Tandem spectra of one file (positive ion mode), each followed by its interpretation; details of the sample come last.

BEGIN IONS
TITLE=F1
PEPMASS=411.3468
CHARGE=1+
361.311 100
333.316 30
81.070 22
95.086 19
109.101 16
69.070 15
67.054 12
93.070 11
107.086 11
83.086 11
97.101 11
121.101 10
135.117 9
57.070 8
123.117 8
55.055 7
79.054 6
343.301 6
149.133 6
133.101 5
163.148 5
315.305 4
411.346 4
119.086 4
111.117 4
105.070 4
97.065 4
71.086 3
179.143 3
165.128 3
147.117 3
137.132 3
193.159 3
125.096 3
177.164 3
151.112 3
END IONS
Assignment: Composition C25H47O4+; not identified further. Confidence 0.99. Eluted at 9.1 min.
Fragment ions: 55.055 C4H7+; 57.070 C4H9+; 67.054 C5H7+; 69.070 C5H9+; 79.054 C6H7+; 81.070 C6H9+; 83.086 C6H11+; 93.070 C7H9+; 95.086 C7H11+; 97.101 C7H13+; 107.086 C8H11+; 109.101 C8H13+; 119.086 C9H11+; 121.101 C9H13+; 123.117 C9H15+; 133.101 C10H13+; 135.117 C10H15+; 149.133 C11H17+; 163.148 C12H19+; 315.305 C23H39+ (loss of C2H8O4); 333.316 C23H41O+ (loss of C2H6O3); 343.301 C24H39O+ (loss of CH8O3); 361.311 C24H41O2+ (loss of CH6O2); 411.346 C25H47O4+ (precursor)

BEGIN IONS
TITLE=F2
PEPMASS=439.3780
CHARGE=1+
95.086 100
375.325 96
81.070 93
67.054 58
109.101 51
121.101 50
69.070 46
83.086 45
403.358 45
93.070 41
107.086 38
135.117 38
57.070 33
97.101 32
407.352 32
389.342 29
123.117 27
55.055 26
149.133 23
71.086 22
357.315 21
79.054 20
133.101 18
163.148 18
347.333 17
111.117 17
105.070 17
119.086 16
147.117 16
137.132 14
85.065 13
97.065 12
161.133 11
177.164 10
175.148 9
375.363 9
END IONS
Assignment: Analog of MG 24:1; mass difference -2.0157, -H2. Formula C27H50O4, [M+H]+. Treat the relationship as a lead only. Eluted at 9.1 min.
Fragment ions: 55.055 C4H7+; 57.070 C4H9+; 67.054 C5H7+; 69.070 C5H9+; 71.086 C5H11+; 79.054 C6H7+; 81.070 C6H9+; 83.086 C6H11+; 85.065 C5H9O+; 93.070 C7H9+; 95.086 C7H11+; 97.065 C6H9O+; 97.101 C7H13+; 105.070 C8H9+; 107.086 C8H11+; 109.101 C8H13+; 111.117 C8H15+; 119.086 C9H11+; 121.101 C9H13+; 123.117 C9H15+; 133.101 C10H13+; 135.117 C10H15+; 137.132 C10H17+; 147.117 C11H15+; 149.133 C11H17+; 161.133 C12H17+; 163.148 C12H19+; 175.148 C13H19+; 177.164 C13H21+

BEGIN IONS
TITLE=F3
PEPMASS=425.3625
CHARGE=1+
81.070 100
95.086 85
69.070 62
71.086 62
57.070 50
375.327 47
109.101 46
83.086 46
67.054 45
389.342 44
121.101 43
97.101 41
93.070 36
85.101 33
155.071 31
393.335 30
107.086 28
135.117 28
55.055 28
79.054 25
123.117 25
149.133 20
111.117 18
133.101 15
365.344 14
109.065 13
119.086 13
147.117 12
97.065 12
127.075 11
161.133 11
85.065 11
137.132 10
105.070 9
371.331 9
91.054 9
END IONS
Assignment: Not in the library, but it fragments like MG 24:1 offset by -16.0313 = -CH4. That gives C26H48O4 ([M+H]+). Treat the relationship as a lead only. Eluted at 9.2 min.
Fragment ions: 55.055 C4H7+; 57.070 C4H9+; 67.054 C5H7+; 69.070 C5H9+; 71.086 C5H11+; 79.054 C6H7+; 81.070 C6H9+; 83.086 C6H11+; 85.065 C5H9O+; 85.101 C6H13+; 91.054 C7H7+; 93.070 C7H9+; 95.086 C7H11+; 97.065 C6H9O+; 97.101 C7H13+; 105.070 C8H9+; 107.086 C8H11+; 109.065 C7H9O+; 109.101 C8H13+; 111.117 C8H15+; 119.086 C9H11+; 121.101 C9H13+; 123.117 C9H15+; 133.101 C10H13+; 135.117 C10H15+; 137.132 C10H17+; 147.117 C11H15+; 149.133 C11H17+; 161.133 C12H17+

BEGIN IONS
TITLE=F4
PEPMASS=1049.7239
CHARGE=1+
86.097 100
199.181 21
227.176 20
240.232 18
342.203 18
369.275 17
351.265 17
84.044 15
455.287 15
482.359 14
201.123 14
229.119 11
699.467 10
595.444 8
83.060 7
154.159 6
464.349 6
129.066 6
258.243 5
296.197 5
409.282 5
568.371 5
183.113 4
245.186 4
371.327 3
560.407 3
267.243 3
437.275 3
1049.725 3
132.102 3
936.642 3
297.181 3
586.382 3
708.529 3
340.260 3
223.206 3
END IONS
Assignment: Level 3: related to the [M+H]+ ion of Surfactin D, CC(C)CCCCCCCCCCC1CC(=O)NC(CCC(=O)O)C(=O)NC(CC(C)C)C(=O)NC(CC(C)C)C(=O)NC(C(C)C)C(=O)NC(CC(=O)O)C(=O)NC(CC(C)C)C(=O)NC(CC(C)C)C(=O)O1, with +HN -O (-0.9840 Da). That gives C54H96N8O12 ([M+H]+). Suggests O replaced by NH (such as acid to amide). The scaffold is a hypothesis. Eluted at 9.2 min.
Fragment ions: 83.060 C4H7N2+; 84.044 C4H6NO+; 86.097 C5H12N+; 129.066 C5H9N2O2+; 132.102 C6H14NO2+; 154.159 C10H20N+; 183.113 C9H15N2O2+; 199.181 C11H23N2O+; 201.123 C9H17N2O3+; 227.176 C12H23N2O2+; 240.232 C15H30NO+; 245.186 C12H25N2O3+; 267.243 C16H31N2O+; 296.197 C15H26N3O3+; 340.260 C18H34N3O3+; 351.265 C20H35N2O3+; 1049.725 C54H97N8O12+ (precursor)

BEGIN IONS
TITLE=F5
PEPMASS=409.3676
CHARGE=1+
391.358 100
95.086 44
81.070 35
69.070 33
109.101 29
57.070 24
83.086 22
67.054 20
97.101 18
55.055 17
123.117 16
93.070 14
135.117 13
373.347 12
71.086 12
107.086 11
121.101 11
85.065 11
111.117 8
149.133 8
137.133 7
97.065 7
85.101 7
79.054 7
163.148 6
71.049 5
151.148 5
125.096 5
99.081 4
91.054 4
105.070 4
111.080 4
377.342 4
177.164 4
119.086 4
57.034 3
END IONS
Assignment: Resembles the [M+H]+ spectrum of FA 22:1 (m/z 339.3258); the precursor differs by +C4H6O. Likely C26H48O3, observed as [M+H]+. The link is tentative. Eluted at 9.2 min.
Fragment ions: 55.055 C4H7+; 57.070 C4H9+; 67.054 C5H7+; 69.070 C5H9+; 71.049 C4H7O+; 71.086 C5H11+; 81.070 C6H9+; 83.086 C6H11+; 85.065 C5H9O+; 85.101 C6H13+; 93.070 C7H9+; 95.086 C7H11+; 97.065 C6H9O+; 97.101 C7H13+; 99.081 C6H11O+; 107.086 C8H11+; 109.101 C8H13+; 111.080 C7H11O+; 111.117 C8H15+; 121.101 C9H13+; 123.117 C9H15+; 125.096 C8H13O+; 135.117 C10H15+; 137.133 C10H17+; 149.133 C11H17+; 151.148 C11H19+; 163.148 C12H19+; 177.164 C13H21+; 373.347 C26H45O+ (loss of 2 H2O); 391.358 C26H47O2+ (loss of H2O)

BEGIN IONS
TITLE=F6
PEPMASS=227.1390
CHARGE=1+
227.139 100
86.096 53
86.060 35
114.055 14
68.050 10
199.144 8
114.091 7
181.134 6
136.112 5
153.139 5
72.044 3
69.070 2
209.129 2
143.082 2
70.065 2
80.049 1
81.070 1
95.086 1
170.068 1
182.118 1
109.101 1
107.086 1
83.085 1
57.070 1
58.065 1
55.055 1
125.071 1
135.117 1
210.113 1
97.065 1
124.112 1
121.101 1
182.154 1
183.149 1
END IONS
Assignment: C11H18N2O3, seen as [M+H]+. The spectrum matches cyclo(L-Leu-L-4-Hyp), CC(C)CC1NC(=O)C2CC(O)CN2C1=O (MSI level 2). Regioisomers cannot be ruled out by MS2. Belongs to Organic acids and derivatives > Carboxylic acids and derivatives. Eluted at 9.2 min.
Fragment ions: 68.050 C4H6N+ (loss of C7H13NO3); 86.060 C4H8NO+ (loss of C7H11NO2); 86.096 C5H12N+ (loss of C6H7NO3); 114.055 C5H8NO2+ (loss of C6H11NO); 114.091 C6H12NO+ (loss of C5H7NO2); 136.112 C9H14N+ (loss of C2H5NO3); 143.082 C6H11N2O2+ (loss of C5H8O); 153.139 C9H17N2+ (loss of C2H2O3); 181.134 C10H17N2O+ (loss of CH2O2); 199.144 C10H19N2O2+ (loss of CO); 227.139 C11H19N2O3+ (precursor)

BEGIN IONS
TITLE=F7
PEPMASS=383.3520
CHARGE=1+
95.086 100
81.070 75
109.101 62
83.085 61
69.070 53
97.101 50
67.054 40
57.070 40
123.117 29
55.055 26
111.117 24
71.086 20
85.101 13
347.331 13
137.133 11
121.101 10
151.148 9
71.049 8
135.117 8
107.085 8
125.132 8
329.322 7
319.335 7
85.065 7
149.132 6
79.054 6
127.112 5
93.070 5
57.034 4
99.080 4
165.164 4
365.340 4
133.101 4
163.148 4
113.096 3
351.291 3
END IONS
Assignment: Level 3: related to FA 22:1, with +C2H4O (+44.0262 Da). Formula C24H46O3, [M+H]+. Eluted at 9.2 min.
Fragment ions: 55.055 C4H7+; 57.034 C3H5O+; 57.070 C4H9+; 67.054 C5H7+; 69.070 C5H9+; 71.049 C4H7O+; 71.086 C5H11+; 79.054 C6H7+; 81.070 C6H9+; 83.085 C6H11+; 85.065 C5H9O+; 85.101 C6H13+; 93.070 C7H9+; 95.086 C7H11+; 97.101 C7H13+; 99.080 C6H11O+; 107.085 C8H11+; 109.101 C8H13+; 111.117 C8H15+; 113.096 C7H13O+; 121.101 C9H13+; 123.117 C9H15+; 125.132 C9H17+; 127.112 C8H15O+; 135.117 C10H15+; 137.133 C10H17+; 149.132 C11H17+; 151.148 C11H19+; 163.148 C12H19+; 165.164 C12H21+; 347.331 C24H43O+ (loss of 2 H2O); 365.340 C24H45O2+ (loss of H2O)

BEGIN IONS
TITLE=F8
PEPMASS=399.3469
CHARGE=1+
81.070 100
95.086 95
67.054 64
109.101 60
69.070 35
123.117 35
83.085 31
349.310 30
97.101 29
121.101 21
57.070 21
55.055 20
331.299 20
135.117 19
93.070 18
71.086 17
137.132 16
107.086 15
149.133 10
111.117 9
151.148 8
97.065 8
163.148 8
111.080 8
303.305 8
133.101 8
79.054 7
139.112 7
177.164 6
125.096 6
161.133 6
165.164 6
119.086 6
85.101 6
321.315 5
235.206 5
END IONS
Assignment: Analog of FA 18:1;O2; mass difference +84.0939, +C6H12. Ion C24H47O4+, neutral C24H46O4. Probably C6H12 more (longer chain); the site is not known. The link is tentative. Eluted at 9.2 min.
Fragment ions: 55.055 C4H7+; 57.070 C4H9+; 67.054 C5H7+; 69.070 C5H9+; 71.086 C5H11+; 79.054 C6H7+; 81.070 C6H9+; 83.085 C6H11+; 93.070 C7H9+; 95.086 C7H11+; 97.065 C6H9O+; 97.101 C7H13+; 107.086 C8H11+; 109.101 C8H13+; 111.080 C7H11O+; 119.086 C9H11+; 121.101 C9H13+; 123.117 C9H15+; 125.096 C8H13O+; 135.117 C10H15+; 137.132 C10H17+; 139.112 C9H15O+; 149.133 C11H17+; 151.148 C11H19+; 163.148 C12H19+; 165.164 C12H21+; 177.164 C13H21+

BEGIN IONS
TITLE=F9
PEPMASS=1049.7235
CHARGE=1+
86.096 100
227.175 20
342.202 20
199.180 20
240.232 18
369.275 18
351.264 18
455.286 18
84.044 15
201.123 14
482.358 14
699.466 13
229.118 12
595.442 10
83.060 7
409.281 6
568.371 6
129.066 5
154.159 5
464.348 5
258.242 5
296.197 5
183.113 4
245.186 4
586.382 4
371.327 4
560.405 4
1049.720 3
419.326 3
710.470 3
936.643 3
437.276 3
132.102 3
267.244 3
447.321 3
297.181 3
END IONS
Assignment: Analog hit: Surfactin D | CC(C)CCCCCCCCCCC1CC(=O)NC(CCC(=O)O)C(=O)NC(CC(C)C)C(=O)NC(CC(C)C)C(=O)NC(C(C)C)C(=O)NC(CC(=O)O)C(=O)NC(CC(C)C)C(=O)NC(CC(C)C)C(=O)O1 | [M+H]+ | delta -0.9840 | +HN -O. Formula C54H96N8O12, [M+H]+. Most simply O replaced by NH (such as acid to amide), position undetermined. The scaffold is a hypothesis. Eluted at 9.3 min.
Fragment ions: 83.060 C4H7N2+; 84.044 C4H6NO+; 86.096 C5H12N+; 129.066 C5H9N2O2+; 132.102 C6H14NO2+; 154.159 C10H20N+; 183.113 C9H15N2O2+; 199.180 C11H23N2O+; 201.123 C9H17N2O3+; 227.175 C12H23N2O2+; 229.118 C10H17N2O4+; 240.232 C15H30NO+; 245.186 C12H25N2O3+; 267.244 C16H31N2O+; 296.197 C15H26N3O3+; 351.264 C20H35N2O3+; 586.382 C28H52N5O8+; 1049.720 C54H97N8O12+ (precursor)

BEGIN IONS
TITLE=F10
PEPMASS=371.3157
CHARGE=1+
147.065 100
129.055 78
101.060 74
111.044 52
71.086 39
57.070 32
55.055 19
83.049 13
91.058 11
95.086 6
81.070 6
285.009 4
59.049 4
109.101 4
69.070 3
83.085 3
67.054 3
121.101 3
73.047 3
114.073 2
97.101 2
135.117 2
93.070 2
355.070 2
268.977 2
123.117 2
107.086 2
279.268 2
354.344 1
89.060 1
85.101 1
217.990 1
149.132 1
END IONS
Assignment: [M+H]+ of C22H42O4. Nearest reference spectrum Di(2-ethylhexyl) adipate, CCCCC(CC)COC(=O)CCCCC(=O)OCC(CC)CCCC; the fit is partial, so an isomer is as likely. Belongs to Lipids and lipid-like molecules > Fatty Acyls. Eluted at 9.3 min.
Fragment ions: 55.055 C4H7+; 57.070 C4H9+; 71.086 C5H11+; 83.049 C5H7O+; 101.060 C5H9O2+; 111.044 C6H7O2+; 129.055 C6H9O3+; 147.065 C6H11O4+

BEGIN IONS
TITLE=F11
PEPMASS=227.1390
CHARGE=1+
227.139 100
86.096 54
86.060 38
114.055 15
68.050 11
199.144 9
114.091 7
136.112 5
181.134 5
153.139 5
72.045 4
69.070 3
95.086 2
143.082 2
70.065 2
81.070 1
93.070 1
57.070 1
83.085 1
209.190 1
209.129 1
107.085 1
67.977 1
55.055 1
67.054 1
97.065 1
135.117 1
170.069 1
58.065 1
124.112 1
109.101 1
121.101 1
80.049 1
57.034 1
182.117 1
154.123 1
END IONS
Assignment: [M+H]+, C11H18N2O3, CC(C)CC1NC(=O)C2CC(O)CN2C1=O, cyclo(L-Leu-L-4-Hyp) [level 2] Regioisomers cannot be ruled out by MS2. Belongs to Organic acids and derivatives > Carboxylic acids and derivatives. Eluted at 9.3 min.
Fragment ions: 68.050 C4H6N+ (loss of C7H13NO3); 86.060 C4H8NO+ (loss of C7H11NO2); 86.096 C5H12N+ (loss of C6H7NO3); 114.055 C5H8NO2+ (loss of C6H11NO); 114.091 C6H12NO+ (loss of C5H7NO2); 136.112 C9H14N+ (loss of C2H5NO3); 143.082 C6H11N2O2+ (loss of C5H8O); 153.139 C9H17N2+ (loss of C2H2O3); 181.134 C10H17N2O+ (loss of CH2O2); 199.144 C10H19N2O2+ (loss of CO); 227.139 C11H19N2O3+ (precursor)

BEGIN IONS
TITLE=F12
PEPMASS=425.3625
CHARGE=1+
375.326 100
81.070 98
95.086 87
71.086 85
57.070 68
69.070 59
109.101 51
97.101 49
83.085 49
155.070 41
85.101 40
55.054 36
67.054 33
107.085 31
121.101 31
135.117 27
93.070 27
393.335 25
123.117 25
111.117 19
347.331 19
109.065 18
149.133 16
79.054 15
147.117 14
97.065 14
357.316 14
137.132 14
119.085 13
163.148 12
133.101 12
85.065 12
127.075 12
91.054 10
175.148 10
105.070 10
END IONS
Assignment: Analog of MG 24:1; mass difference -16.0313, -CH4. Formula C26H48O4, [M+H]+. Treat the relationship as a lead only. Eluted at 9.3 min.
Fragment ions: 55.054 C4H7+; 57.070 C4H9+; 67.054 C5H7+; 69.070 C5H9+; 71.086 C5H11+; 79.054 C6H7+; 81.070 C6H9+; 83.085 C6H11+; 85.065 C5H9O+; 85.101 C6H13+; 91.054 C7H7+; 93.070 C7H9+; 95.086 C7H11+; 97.065 C6H9O+; 97.101 C7H13+; 105.070 C8H9+; 107.085 C8H11+; 109.065 C7H9O+; 109.101 C8H13+; 111.117 C8H15+; 119.085 C9H11+; 121.101 C9H13+; 123.117 C9H15+; 133.101 C10H13+; 135.117 C10H15+; 137.132 C10H17+; 147.117 C11H15+; 149.133 C11H17+; 163.148 C12H19+; 175.148 C13H19+

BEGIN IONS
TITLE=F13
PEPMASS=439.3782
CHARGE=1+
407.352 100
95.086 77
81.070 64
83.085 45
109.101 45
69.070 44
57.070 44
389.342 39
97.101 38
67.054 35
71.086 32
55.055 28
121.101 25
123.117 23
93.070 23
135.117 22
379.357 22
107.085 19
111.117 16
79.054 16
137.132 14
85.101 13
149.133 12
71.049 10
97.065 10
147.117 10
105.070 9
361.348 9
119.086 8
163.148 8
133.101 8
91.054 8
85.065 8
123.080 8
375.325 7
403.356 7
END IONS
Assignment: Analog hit: MG 24:1 | [M+H]+ | delta -2.0157 | -H2. Ion C27H51O4+, neutral C27H50O4. Probably two fewer hydrogens (one more ring or double bond); the site is not known. Treat the relationship as a lead only. Eluted at 9.4 min.
Fragment ions: 55.055 C4H7+; 57.070 C4H9+; 67.054 C5H7+; 69.070 C5H9+; 71.049 C4H7O+; 71.086 C5H11+; 79.054 C6H7+; 81.070 C6H9+; 83.085 C6H11+; 85.065 C5H9O+; 85.101 C6H13+; 91.054 C7H7+; 93.070 C7H9+; 95.086 C7H11+; 97.065 C6H9O+; 97.101 C7H13+; 105.070 C8H9+; 107.085 C8H11+; 109.101 C8H13+; 111.117 C8H15+; 119.086 C9H11+; 121.101 C9H13+; 123.080 C8H11O+; 123.117 C9H15+; 133.101 C10H13+; 135.117 C10H15+; 137.132 C10H17+; 147.117 C11H15+; 149.133 C11H17+; 163.148 C12H19+

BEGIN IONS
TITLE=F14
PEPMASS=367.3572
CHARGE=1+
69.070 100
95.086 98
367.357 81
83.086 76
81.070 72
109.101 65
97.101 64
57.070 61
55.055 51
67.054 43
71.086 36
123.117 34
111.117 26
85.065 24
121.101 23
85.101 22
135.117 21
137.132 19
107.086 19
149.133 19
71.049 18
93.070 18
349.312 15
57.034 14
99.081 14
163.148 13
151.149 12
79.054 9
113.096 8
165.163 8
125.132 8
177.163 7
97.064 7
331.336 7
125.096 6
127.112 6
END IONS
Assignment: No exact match. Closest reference: FA 22:1 ([M+H]+ 339.3258), shifted by +28.0313 (+C2H4). Ion C24H47O2+, neutral C24H46O2. Likely change: C2H4 more (chain two carbons longer, or two methyls). Eluted at 9.4 min.
Fragment ions: 55.055 C4H7+; 57.034 C3H5O+; 57.070 C4H9+; 67.054 C5H7+; 69.070 C5H9+; 71.049 C4H7O+; 71.086 C5H11+; 79.054 C6H7+; 81.070 C6H9+; 83.086 C6H11+; 85.065 C5H9O+; 85.101 C6H13+; 93.070 C7H9+; 95.086 C7H11+; 97.064 C6H9O+; 97.101 C7H13+; 99.081 C6H11O+; 107.086 C8H11+; 109.101 C8H13+; 111.117 C8H15+; 113.096 C7H13O+; 121.101 C9H13+; 123.117 C9H15+; 125.096 C8H13O+; 125.132 C9H17+; 127.112 C8H15O+; 135.117 C10H15+; 137.132 C10H17+; 149.133 C11H17+; 151.149 C11H19+; 163.148 C12H19+; 165.163 C12H21+; 177.163 C13H21+ (loss of C11H26O2); 331.336 C24H43+ (loss of 2 H2O); 367.357 C24H47O2+ (precursor)

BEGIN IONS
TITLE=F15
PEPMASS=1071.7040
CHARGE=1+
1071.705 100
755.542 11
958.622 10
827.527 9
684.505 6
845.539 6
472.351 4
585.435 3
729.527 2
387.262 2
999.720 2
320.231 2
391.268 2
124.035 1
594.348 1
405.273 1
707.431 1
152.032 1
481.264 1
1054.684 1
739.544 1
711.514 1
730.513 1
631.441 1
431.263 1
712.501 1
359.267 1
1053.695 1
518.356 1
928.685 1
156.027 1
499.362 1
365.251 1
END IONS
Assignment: Likely formula C54H96N8O12 ([M+Na]+, ion C54H96N8NaO12+). Class: Peptidomimetics. Confidence 0.98. Eluted at 9.4 min.
Fragment ions: 320.231 C16H31N3NaO2+; 1053.695 C54H94N8NaO11+ (loss of H2O); 1071.705 C54H96N8NaO12+ (precursor)

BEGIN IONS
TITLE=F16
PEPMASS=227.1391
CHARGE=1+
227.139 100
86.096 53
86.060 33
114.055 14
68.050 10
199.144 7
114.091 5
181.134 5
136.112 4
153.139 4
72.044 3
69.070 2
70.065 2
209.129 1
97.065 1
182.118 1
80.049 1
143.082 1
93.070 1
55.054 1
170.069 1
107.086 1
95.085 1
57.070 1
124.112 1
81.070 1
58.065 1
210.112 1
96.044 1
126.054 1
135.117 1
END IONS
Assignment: Level 2: cyclo(L-Leu-L-4-Hyp) | C11H18N2O3 | [M+H]+ | C1(=O)NC(CC(C)C)C(=O)N2CC(O)CC12 Regioisomers cannot be ruled out by MS2. Eluted at 9.4 min.
Fragment ions: 68.050 C4H6N+ (loss of C7H13NO3); 86.060 C4H8NO+ (loss of C7H11NO2); 86.096 C5H12N+ (loss of C6H7NO3); 114.055 C5H8NO2+ (loss of C6H11NO); 114.091 C6H12NO+ (loss of C5H7NO2); 136.112 C9H14N+ (loss of C2H5NO3); 143.082 C6H11N2O2+ (loss of C5H8O); 153.139 C9H17N2+ (loss of C2H2O3); 181.134 C10H17N2O+ (loss of CH2O2); 199.144 C10H19N2O2+ (loss of CO); 227.139 C11H19N2O3+ (precursor)

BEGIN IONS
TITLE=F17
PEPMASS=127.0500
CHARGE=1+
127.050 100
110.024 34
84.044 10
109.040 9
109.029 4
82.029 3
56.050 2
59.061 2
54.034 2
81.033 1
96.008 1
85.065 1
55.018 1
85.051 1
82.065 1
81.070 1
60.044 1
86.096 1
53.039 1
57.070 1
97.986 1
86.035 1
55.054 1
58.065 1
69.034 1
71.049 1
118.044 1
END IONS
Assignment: C5H6N2O2, seen as [M+H]+. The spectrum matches Thymine, Cc1cnc(O)nc1O (MSI level 2). Belongs to Diazines. Eluted at 9.4 min.
Fragment ions: 54.034 C3H4N+ (loss of C2H3NO2); 56.050 C3H6N+ (loss of C2HNO2); 82.029 C4H4NO+ (loss of CH3NO); 84.044 C4H6NO+ (loss of HNCO); 109.040 C5H5N2O+ (loss of H2O); 110.024 C5H4NO2+ (loss of NH3); 127.050 C5H7N2O2+ (precursor)

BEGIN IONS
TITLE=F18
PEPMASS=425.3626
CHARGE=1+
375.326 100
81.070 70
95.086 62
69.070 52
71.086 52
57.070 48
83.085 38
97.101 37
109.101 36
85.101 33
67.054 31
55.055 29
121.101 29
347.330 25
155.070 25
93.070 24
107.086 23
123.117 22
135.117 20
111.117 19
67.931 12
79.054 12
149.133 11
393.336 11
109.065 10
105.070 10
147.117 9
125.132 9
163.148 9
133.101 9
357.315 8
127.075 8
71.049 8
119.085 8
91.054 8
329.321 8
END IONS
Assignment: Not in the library, but it fragments like MG 24:1 offset by -16.0313 = -CH4. Ion C26H49O4+, neutral C26H48O4. The link is tentative. Eluted at 9.4 min.
Fragment ions: 55.055 C4H7+; 57.070 C4H9+; 67.054 C5H7+; 69.070 C5H9+; 71.049 C4H7O+; 71.086 C5H11+; 79.054 C6H7+; 81.070 C6H9+; 83.085 C6H11+; 85.101 C6H13+; 91.054 C7H7+; 93.070 C7H9+; 95.086 C7H11+; 97.101 C7H13+; 105.070 C8H9+; 107.086 C8H11+; 109.065 C7H9O+; 109.101 C8H13+; 111.117 C8H15+; 119.085 C9H11+; 121.101 C9H13+; 123.117 C9H15+; 133.101 C10H13+; 135.117 C10H15+; 147.117 C11H15+; 149.133 C11H17+; 163.148 C12H19+

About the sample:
Organism: Bacillus licheniformis
Mass spectrometer: Q Exactive Plus
Preparation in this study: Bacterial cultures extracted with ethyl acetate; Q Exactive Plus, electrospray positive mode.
Sample: material: bacterial culture extract from marine coral isolate; extract: ethyl acetate; method: Q Exactive Plus, positive ESI
Study: 18 Bacterial Strains 03092020
Keywords: marine, bacteria
